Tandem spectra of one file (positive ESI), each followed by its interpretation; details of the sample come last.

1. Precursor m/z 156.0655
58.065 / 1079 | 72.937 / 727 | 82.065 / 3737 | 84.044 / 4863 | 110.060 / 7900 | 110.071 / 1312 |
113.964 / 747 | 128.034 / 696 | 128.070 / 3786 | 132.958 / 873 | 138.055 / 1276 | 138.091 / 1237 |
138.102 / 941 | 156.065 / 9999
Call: The ion is C7H10NO3+. It comes off at 7.0 min.
Peaks: 156.065: C7H10NO3+ (precursor) | 138.055: C7H8NO2+ loss of H2O | 128.070: C6H10NO2+ loss of CO | 128.034: C5H6NO3+ loss of C2H4 | 110.060: C6H8NO+ loss of CH2O2 | 84.044: C4H6NO+ loss of C3H4O2 | 82.065: C5H8N+ loss of C2H2O3 | 58.065: C3H8N+ loss of C4H2O3

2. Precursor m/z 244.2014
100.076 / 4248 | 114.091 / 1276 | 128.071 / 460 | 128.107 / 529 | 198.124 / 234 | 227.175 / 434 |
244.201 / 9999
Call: Likely formula C12H25N3O2 ([M+H]+, ion C12H26N3O2+). Likely class: Carboxylic acids and derivatives. It comes off at 7.0 min.
Ranked candidates for C12H25N3O2 [M+H]+: CCC(=O)NCCCCNCCCNC(C)=O (in silico) 0.11 | CCC(=O)NCCCNCCCCNC(C)=O (in silico) 0.05 | none of these 0.84
Peaks: 244.201: C12H26N3O2+ (precursor) | 227.175: C12H23N2O2+ loss of NH3 | 128.107: C7H14NO+ | 128.071: C6H10NO2+ | 114.091: C6H12NO+ | 100.076: C5H10NO+

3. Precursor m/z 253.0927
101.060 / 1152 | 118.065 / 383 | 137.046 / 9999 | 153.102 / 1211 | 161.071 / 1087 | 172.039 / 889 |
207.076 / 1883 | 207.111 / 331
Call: Likely formula C10H12N4O4 ([M+H]+, ion C10H13N4O4+). It comes off at 7.0 min.
Ranked candidates for C10H12N4O4 [M+H]+: Deoxyinosine, O=c1[nH]cnc2c1ncn2C1CC(O)C(CO)O1 0.17 | none of these 0.83
Peaks: 161.071: C9H9N2O+ loss of CH4N2O3 | 153.102: C8H13N2O+ loss of C2N2O3 | 137.046: C5H5N4O+ | 101.060: C5H9O2+

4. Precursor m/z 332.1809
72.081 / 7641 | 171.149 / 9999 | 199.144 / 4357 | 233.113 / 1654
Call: Likely formula C14H25N3O6 ([M+H]+, ion C14H26N3O6+). Likely class: Polypeptides. It comes off at 7.1 min.
Ranked candidates for C14H25N3O6 [M+H]+: Val-Val-Asp, CC(C)C(N)C(=O)NC(C(=O)NC(CC(=O)O)C(=O)O)C(C)C 0.48 | none of these 0.52
Peaks: 233.113: C9H17N2O5+ loss of C5H9NO | 199.144: C10H19N2O2+ | 171.149: C9H19N2O+ | 72.081: C4H10N+

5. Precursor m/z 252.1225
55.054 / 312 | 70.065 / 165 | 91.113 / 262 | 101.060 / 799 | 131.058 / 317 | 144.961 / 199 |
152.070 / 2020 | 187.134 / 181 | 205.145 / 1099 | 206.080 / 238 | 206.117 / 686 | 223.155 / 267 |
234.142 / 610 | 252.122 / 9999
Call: The ion is C13H18NO4+. It comes off at 7.1 min.
Peaks: 252.122: C13H18NO4+ (precursor) | 206.117: C12H16NO2+ loss of CH2O2 | 206.080: C11H12NO3+ loss of C2H6O | 152.070: C8H10NO2+ | 101.060: C5H9O2+ | 70.065: C4H8N+ | 55.054: C4H7+

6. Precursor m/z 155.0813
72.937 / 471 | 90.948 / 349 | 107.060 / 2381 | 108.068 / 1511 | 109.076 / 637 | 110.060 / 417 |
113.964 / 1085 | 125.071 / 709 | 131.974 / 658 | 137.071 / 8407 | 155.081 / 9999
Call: Likely formula C7H10N2O2 ([M+H]+, ion C7H11N2O2+). It comes off at 7.1 min.
Peaks: 155.081: C7H11N2O2+ (precursor) | 137.071: C7H9N2O+ loss of H2O | 125.071: C6H9N2O+ loss of CH2O | 110.060: C6H8NO+ loss of CH3NO | 109.076: C6H9N2+ loss of CH2O2 | 108.068: C6H8N2+• | 107.060: C6H7N2+ loss of CH4O2

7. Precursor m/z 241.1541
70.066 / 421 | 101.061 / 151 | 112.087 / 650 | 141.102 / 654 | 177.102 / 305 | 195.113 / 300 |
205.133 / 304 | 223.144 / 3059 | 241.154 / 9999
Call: The ion is C12H21N2O3+. It comes off at 7.1 min.
Ranked candidates for C12H20N2O3 [M+H]+: O=C(O)CCCCN1CCCC2C(=O)NCC21 0.16 | none of these 0.84
Peaks: 241.154: C12H21N2O3+ (precursor) | 223.144: C12H19N2O2+ loss of H2O | 205.133: C12H17N2O+ loss of 2 H2O | 195.113: C10H15N2O2+ loss of C2H6O | 177.102: C10H13N2O+ loss of C2H8O2 | 141.102: C7H13N2O+

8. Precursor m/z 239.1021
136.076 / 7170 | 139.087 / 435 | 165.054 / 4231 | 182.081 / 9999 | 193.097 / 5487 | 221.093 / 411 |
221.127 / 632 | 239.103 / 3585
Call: Neutral formula C11H14N2O4 ([M+H]+); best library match Gly-Tyr, SMILES NCC(O)=NC(Cc1ccc(O)cc1)C(=O)O. (Organic acids and derivatives / Carboxylic acids and derivatives). It comes off at 7.1 min.
Peaks: 239.103: C11H15N2O4+ (precursor) | 193.097: C10H13N2O2+ loss of CH2O2 | 182.081: C9H12NO3+ loss of C2H3NO | 165.054: C9H9O3+ loss of C2H6N2O | 136.076: C8H10NO+ tyrosine immonium

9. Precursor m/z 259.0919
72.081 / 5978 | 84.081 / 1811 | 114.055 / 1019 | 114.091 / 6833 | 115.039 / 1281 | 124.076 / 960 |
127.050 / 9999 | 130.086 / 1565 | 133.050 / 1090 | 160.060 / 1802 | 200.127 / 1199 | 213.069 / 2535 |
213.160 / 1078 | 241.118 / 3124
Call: Likely formula C10H14N2O6 ([M+H]+, ion C10H15N2O6+). It comes off at 7.1 min.
Peaks: 160.060: C6H10NO4+ loss of C4H5NO2 | 133.050: C5H9O4+ | 130.086: C6H12NO2+ | 127.050: C5H7N2O2+ | 124.076: C7H10NO+ | 115.039: C5H7O3+ | 114.091: C6H12NO+ | 114.055: C5H8NO2+ | 84.081: C5H10N+ | 72.081: C4H10N+

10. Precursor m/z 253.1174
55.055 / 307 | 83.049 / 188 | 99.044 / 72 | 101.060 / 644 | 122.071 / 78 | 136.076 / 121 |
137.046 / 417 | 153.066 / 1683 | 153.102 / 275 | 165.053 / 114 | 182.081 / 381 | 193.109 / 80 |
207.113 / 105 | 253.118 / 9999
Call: Likely formula C12H16N2O4 ([M+H]+, ion C12H17N2O4+). It comes off at 7.1 min.
Peaks: 253.118: C12H17N2O4+ (precursor) | 207.113: C11H15N2O2+ loss of CH2O2 | 182.081: C9H12NO3+ loss of C3H5NO | 153.102: C8H13N2O+ | 153.066: C7H9N2O2+ | 136.076: C8H10NO+ | 101.060: C5H9O2+ | 99.044: C5H7O2+ | 83.049: C5H7O+ | 55.055: C4H7+

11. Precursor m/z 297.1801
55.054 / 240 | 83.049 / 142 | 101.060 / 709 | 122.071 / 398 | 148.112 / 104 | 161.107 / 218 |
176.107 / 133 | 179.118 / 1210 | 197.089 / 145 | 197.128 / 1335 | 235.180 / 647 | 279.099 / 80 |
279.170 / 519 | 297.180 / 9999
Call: Tentative composition C15H25N2O4+. It comes off at 7.2 min.
Peaks: 297.180: C15H25N2O4+ (precursor) | 279.170: C15H23N2O3+ loss of H2O | 235.180: C14H23N2O+ loss of CH2O3 | 197.128: C10H17N2O2+ | 179.118: C10H15N2O+ | 176.107: C11H14NO+ | 161.107: C10H13N2+ | 148.112: C10H14N+ | 101.060: C5H9O2+ | 83.049: C5H7O+ | 55.054: C4H7+

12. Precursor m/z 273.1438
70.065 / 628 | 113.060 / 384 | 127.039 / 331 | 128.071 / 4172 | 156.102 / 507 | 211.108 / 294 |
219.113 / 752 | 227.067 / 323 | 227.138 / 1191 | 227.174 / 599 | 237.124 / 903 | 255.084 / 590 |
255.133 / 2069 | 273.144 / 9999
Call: The ion is C12H21N2O5+. It comes off at 7.2 min.
Peaks: 273.144: C12H21N2O5+ (precursor) | 255.133: C12H19N2O4+ loss of H2O | 237.124: C12H17N2O3+ loss of 2 H2O | 227.138: C11H19N2O3+ loss of CH2O2 | 219.113: C12H15N2O2+ loss of 3 H2O | 211.108: C10H15N2O3+ loss of C2H6O2 | 156.102: C8H14NO2+ | 128.071: C6H10NO2+ | 127.039: C6H7O3+ | 113.060: C6H9O2+ | 70.065: C4H8N+

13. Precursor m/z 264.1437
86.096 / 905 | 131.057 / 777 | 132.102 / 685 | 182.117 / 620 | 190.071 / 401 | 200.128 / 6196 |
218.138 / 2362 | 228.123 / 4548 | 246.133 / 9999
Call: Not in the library, but it fragments like a known compound (CC(C)CC(NC(C=O)C(O)C(O)C(O)CO)C(=O)O) offset by -30.0106 = -CH2O. Likely C11H21NO6, observed as [M+H]+. The scaffold is a hypothesis. It comes off at 7.2 min.
Peaks: 246.133: C11H20NO5+ loss of H2O | 228.123: C11H18NO4+ loss of 2 H2O | 218.138: C10H20NO4+ loss of CH2O2 | 200.128: C10H18NO3+ loss of CH2O2 + H2O | 190.071: C7H12NO5+ loss of C4H10O | 182.117: C10H16NO2+ loss of CH6O4 | 132.102: C6H14NO2+ | 86.096: C5H12N+

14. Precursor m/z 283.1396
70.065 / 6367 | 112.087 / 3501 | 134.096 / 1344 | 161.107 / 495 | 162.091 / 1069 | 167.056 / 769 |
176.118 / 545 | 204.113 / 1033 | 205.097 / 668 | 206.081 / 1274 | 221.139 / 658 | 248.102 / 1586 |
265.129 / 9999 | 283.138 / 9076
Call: Likely formula C12H18N4O4 ([M+H]+, ion C12H19N4O4+). Likely class: Carboxylic acids and derivatives. It comes off at 7.2 min.
Ranked candidates for C12H18N4O4 [M+H]+: N=C(N)NCCCC(C(=O)O)n1c(C=O)ccc1CO (in silico) 0.13 | NC(N)=NCCCC(N=Cc1ccc(CO)o1)C(=O)O 0.09 | none of these 0.78
Peaks: 283.138: C12H19N4O4+ (precursor) | 265.129: C12H17N4O3+ loss of H2O | 248.102: C12H14N3O3+ loss of H2O + NH3 | 221.139: C11H17N4O+ loss of CH2O3 | 206.081: C11H12NO3+ loss of CH7N3O | 205.097: C11H13N2O2+ loss of CH6N2O2 | 204.113: C11H14N3O+ loss of CH5NO3 | 176.118: C10H14N3+ | 167.056: C6H7N4O2+ | 162.091: C10H12NO+ | 161.107: C10H13N2+ | 134.096: C9H12N+ | 112.087: C5H10N3+ | 70.065: C4H8N+

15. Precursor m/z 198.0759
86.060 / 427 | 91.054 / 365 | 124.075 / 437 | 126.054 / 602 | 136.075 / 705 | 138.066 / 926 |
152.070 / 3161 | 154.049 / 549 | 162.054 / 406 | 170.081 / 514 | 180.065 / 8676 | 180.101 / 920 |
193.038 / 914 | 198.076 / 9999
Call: Likely formula C9H11NO4 ([M+H]+, ion C9H12NO4+). It comes off at 7.2 min.
Ranked candidates for C9H11NO4 [M+H]+: O=C(O)c1ccc(O)c(NCCO)c1 (in silico) 0.16 | none of these 0.84
Peaks: 198.076: C9H12NO4+ (precursor) | 180.065: C9H10NO3+ loss of H2O | 170.081: C8H12NO3+ loss of CO | 162.054: C9H8NO2+ loss of 2 H2O | 154.049: C7H8NO3+ loss of C2H4O | 152.070: C8H10NO2+ loss of CH2O2 | 136.075: C8H10NO+ loss of CH2O3 | 126.054: C6H8NO2+ loss of C3H4O2 | 124.075: C7H10NO+ loss of C2H2O3 | 91.054: C7H7+ | 86.060: C4H8NO+

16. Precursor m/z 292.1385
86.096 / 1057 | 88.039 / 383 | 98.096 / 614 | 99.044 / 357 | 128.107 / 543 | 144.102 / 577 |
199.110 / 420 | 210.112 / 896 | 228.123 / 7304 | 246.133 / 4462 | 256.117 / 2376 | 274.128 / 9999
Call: Likely formula C12H21NO7 ([M+H]+, ion C12H22NO7+). Likely class: Carboxylic acids and derivatives. It comes off at 7.2 min.
Peaks: 274.128: C12H20NO6+ loss of H2O | 256.117: C12H18NO5+ loss of 2 H2O | 246.133: C11H20NO5+ loss of CH2O2 | 228.123: C11H18NO4+ loss of CH2O2 + H2O | 210.112: C11H16NO3+ loss of CH6O4 | 144.102: C7H14NO2+ | 128.107: C7H14NO+ | 98.096: C6H12N+ | 86.096: C5H12N+

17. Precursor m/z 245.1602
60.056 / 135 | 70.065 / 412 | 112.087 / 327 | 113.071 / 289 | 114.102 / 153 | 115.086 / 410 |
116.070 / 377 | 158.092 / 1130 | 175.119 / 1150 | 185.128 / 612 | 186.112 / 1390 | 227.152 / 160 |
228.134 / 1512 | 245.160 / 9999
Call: Likely formula C10H20N4O3 ([M+H]+, ion C10H21N4O3+). Likely class: Carboxylic acids and derivatives. It comes off at 7.2 min.
Ranked candidates for C10H20N4O3 [M+H]+: C4:0 N-Acyl Arginine, CCCC(=O)NC(CCCNC(=N)N)C(=O)O (in silico) 0.11 | none of these 0.89
Peaks: 245.160: C10H21N4O3+ (precursor) | 228.134: C10H18N3O3+ loss of NH3 | 186.112: C9H16NO3+ loss of CH5N3 | 185.128: C9H17N2O2+ loss of CH4N2O | 175.119: C6H15N4O2+ loss of C4H6O | 158.092: C6H12N3O2+ loss of C4H9NO | 116.070: C5H10NO2+ | 115.086: C5H11N2O+ | 114.102: C5H12N3+ | 113.071: C5H9N2O+ | 112.087: C5H10N3+ | 70.065: C4H8N+

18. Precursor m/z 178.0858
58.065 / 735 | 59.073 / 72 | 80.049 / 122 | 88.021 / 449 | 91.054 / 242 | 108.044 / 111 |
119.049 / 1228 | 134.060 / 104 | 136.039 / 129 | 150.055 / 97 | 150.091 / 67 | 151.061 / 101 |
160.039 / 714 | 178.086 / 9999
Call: The ion is C10H12NO2+. It comes off at 7.2 min.
Ranked candidates for C10H13NO3 [M+H-H2O]+: N-Acetyldopamine, CC(=O)NCCc1ccc(O)c(O)c1 0.18 | none of these 0.82
Peaks: 178.086: C10H12NO2+ (precursor) | 150.091: C9H12NO+ loss of CO | 150.055: C8H8NO2+ loss of C2H4 | 136.039: C7H6NO2+ loss of C3H6 | 134.060: C8H8NO+ loss of C2H4O | 119.049: C8H7O+ loss of C2H5NO | 108.044: C6H6NO+ loss of C4H6O | 91.054: C7H7+ loss of C3H5NO2 | 80.049: C5H6N+ loss of C5H6O2 | 58.065: C3H8N+

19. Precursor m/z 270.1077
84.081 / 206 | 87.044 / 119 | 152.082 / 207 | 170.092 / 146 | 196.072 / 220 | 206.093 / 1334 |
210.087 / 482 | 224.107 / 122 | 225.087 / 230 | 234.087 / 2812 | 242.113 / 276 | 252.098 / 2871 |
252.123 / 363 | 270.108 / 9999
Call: Likely formula C11H15N3O5 ([M+H]+, ion C11H16N3O5+). Likely class: Carboxylic acids and derivatives. It comes off at 7.2 min.
Peaks: 270.108: C11H16N3O5+ (precursor) | 252.098: C11H14N3O4+ loss of H2O | 242.113: C10H16N3O4+ loss of CO | 234.087: C11H12N3O3+ loss of 2 H2O | 225.087: C10H13N2O4+ loss of CH3NO | 210.087: C9H12N3O3+ loss of C2H4O2 | 206.093: C10H12N3O2+ loss of CH2O2 + H2O | 196.072: C8H10N3O3+ loss of C3H6O2 | 170.092: C7H12N3O2+ | 152.082: C7H10N3O+ | 87.044: C4H7O2+ | 84.081: C5H10N+

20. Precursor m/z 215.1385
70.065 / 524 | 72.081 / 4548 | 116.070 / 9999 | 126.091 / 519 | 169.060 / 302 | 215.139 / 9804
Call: Level 2: Valylproline | C10H18N2O3 | [M+H]+ | CC(C)C(N)C(=O)N1CCCC1C(=O)O. Compound class: Organic acids and derivatives > Carboxylic acids and derivatives. It comes off at 7.2 min.
Peaks: 215.139: C10H19N2O3+ (precursor) | 116.070: C5H10NO2+ loss of C5H9NO | 72.081: C4H10N+ valine immonium | 70.065: C4H8N+ pyrrolinium (proline/pyrrolidine immonium)

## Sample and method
Species: Homo sapiens
Preparation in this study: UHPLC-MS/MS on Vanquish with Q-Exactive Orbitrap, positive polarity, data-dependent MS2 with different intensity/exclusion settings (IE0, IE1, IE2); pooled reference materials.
Material: stool
Extract: lyophilized
Method: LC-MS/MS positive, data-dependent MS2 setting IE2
Treatment: vegan diet
Data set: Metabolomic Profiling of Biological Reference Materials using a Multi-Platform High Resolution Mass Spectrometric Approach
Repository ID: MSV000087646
